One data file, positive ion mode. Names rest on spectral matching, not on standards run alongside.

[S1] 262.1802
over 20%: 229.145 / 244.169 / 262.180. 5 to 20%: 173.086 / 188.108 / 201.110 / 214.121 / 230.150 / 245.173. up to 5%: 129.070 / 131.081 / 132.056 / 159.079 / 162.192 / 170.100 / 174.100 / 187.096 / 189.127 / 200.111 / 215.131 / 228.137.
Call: C16H24NO2+; most likely C16H23NO2 as [M+H]+. No structure assigned. (p = 0.92). Eluted at 245 s.
Peak formulas, by exact mass: 262.180 precursor; 244.169 C16H22NO+ (H2O lost); 229.145 C15H19NO+•; 214.121 C14H16NO+ (C2H8O lost)

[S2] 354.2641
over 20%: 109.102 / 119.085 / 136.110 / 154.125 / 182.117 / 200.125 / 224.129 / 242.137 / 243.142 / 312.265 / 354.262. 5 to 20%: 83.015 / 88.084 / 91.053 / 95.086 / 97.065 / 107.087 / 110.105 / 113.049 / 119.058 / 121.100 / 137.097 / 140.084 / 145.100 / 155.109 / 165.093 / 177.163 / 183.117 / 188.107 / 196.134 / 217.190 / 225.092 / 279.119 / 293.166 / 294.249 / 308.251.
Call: Composition C20H36NO4+; not identified further. (p = 0.94). Eluted at 254 s.
Peak formulas, by exact mass: 354.262 precursor; 242.137 C12H20NO4+; 196.134 C11H18NO2+; 188.107 C12H14NO+; 182.117 C10H16NO2+; 177.163 C13H21+; 145.100 C11H13+; 121.100 C9H13+; 119.085 C9H11+; 109.102 C8H13+; 97.065 C6H9O+; 95.086 C7H11+; 91.053 C7H7+

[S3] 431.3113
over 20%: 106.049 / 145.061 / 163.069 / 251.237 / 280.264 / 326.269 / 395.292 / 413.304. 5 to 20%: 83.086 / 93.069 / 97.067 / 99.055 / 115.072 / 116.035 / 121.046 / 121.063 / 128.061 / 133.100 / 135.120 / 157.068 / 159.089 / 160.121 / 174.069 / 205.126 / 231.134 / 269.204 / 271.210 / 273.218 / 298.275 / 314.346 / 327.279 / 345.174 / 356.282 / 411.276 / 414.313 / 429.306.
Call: C22H43N2O6+; most likely C22H42N2O6 as [M+H]+. No structure assigned. (p = 0.94). Eluted at 256 s.
Ranked candidates for C22H42N2O6 [M+H]+: 0.46 N-3-hydroxy-13-methyl-hexadecanoyl glycyl-serine, CC(C)CCCCCCCCCCCC(O)CC(=O)NCC(=O)NC(CO)C(=O)O; 0.04 CCCCCCCCCCCCCCC(O)CC(=O)NCC(=O)NC(CO)C(=O)O (in silico); 0.50 other
Peak formulas, by exact mass: 326.269 C19H36NO3+; 280.264 C18H34NO+; 273.218 C14H29N2O3+; 251.237 C17H31O+; 231.134 C10H19N2O4+; 145.061 C5H9N2O3+; 133.100 C10H13+; 116.035 C4H6NO3+; 106.049 C3H8NO3+; 99.055 C4H7N2O+; 93.069 C7H9+; 83.086 C6H11+

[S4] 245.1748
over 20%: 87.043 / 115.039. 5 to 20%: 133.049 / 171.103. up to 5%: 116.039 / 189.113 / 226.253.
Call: C13H25O4+; most likely C13H24O4 as [M+H]+. No structure assigned. Likely class: Fatty Acyls. (p = 0.99). Eluted at 260 s.
Ranked candidates for C13H24O4 [M+H]+: 0.11 dibutyl pentanedioate, CCCCOC(=O)CCCC(=O)OCCCC; 0.09 bis(2-methylpropyl) pentanedioate, CC(C)COC(=O)CCCC(=O)OCC(C)C; 0.06 dibutyl 2-methylbutanedioate, CCCCOC(=O)CC(C)C(=O)OCCCC; 0.74 other
Peak formulas, by exact mass: 133.049 C5H9O4+; 115.039 C5H7O3+; 87.043 C4H7O2+

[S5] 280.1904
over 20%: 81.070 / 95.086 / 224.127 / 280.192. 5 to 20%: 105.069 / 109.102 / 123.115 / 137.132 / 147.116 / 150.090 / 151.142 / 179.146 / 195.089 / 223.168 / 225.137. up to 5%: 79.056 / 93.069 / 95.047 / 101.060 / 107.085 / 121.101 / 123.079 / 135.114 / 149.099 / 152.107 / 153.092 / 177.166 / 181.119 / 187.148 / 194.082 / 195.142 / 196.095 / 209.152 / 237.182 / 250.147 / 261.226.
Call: Composition C16H26NO3+; not identified further. (p = 0.99). Eluted at 262 s.
Peak formulas, by exact mass: 280.192 precursor; 224.127 C12H18NO3+ (C4H8 lost); 223.168 C14H23O2+ (C2H3NO lost); 195.089 C10H13NO3+•; 194.082 C10H12NO3+ (C6H14 lost); 187.148 C14H19+ (C2H7NO3 lost); 152.107 C9H14NO+; 150.090 C9H12NO+; 137.132 C10H17+; 121.101 C9H13+; 109.102 C8H13+; 107.085 C8H11+; 105.069 C8H9+; 101.060 C5H9O2+; 95.086 C7H11+; 81.070 C6H9+

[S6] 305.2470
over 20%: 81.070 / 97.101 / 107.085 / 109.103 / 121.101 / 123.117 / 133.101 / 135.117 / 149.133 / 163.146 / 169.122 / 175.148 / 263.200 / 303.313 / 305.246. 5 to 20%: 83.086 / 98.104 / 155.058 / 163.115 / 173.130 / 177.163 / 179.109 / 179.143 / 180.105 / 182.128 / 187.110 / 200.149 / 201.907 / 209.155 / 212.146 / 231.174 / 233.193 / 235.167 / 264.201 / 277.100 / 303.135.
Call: Composition C20H33O2+; not identified further. (p = 1.00). Eluted at 267 s.
Peak formulas, by exact mass: 305.246 precursor; 263.200 C17H27O2+ (C3H6 lost); 231.174 C16H23O+ (C4H10O lost); 179.143 C12H19O+; 177.163 C13H21+; 175.148 C13H19+; 169.122 C10H17O2+; 135.117 C10H15+; 133.101 C10H13+; 123.117 C9H15+; 121.101 C9H13+; 107.085 C8H11+; 97.101 C7H13+; 83.086 C6H11+; 81.070 C6H9+

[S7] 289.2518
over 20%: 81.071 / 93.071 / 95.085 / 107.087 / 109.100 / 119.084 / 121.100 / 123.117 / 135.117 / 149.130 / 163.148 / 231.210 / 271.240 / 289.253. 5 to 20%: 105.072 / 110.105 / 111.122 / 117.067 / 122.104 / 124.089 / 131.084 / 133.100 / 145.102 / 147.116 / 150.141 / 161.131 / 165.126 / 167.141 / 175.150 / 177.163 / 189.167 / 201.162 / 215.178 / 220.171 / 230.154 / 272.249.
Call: Composition C20H33O+; not identified further. (p = 1.00). Eluted at 267 s.
Peak formulas, by exact mass: 289.253 precursor; 272.249 C20H32+•; 271.240 C20H31+ (H2O lost); 231.210 C17H27+ (C3H6O lost); 177.163 C13H21+; 163.148 C12H19+; 147.116 C11H15+; 135.117 C10H15+; 123.117 C9H15+; 121.100 C9H13+; 109.100 C8H13+; 95.085 C7H11+; 93.071 C7H9+; 81.071 C6H9+

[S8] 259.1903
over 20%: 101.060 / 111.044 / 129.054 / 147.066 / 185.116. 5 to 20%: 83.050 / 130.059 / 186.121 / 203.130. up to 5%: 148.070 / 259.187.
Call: Putatively dibutyladipate (C14H26O4, [M+H]+): CCCCOC(=O)CCCCC(=O)OCCCC. Eluted at 274 s.
Peak formulas, by exact mass: 185.116 C10H17O3+ (*C(=O)CCCCC(=O)OCCCC); 147.066 C6H11O4+; 129.054 C6H9O3+; 111.044 C6H7O2+; 101.060 C5H9O2+ (*C(=O)OCCCC)

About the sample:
Organism or sample type: Homo sapiens
Mass spectrometer: maXis
Extract: 90% ethanol
Material: feces (swab extract)
Project: AMG 500 09202016
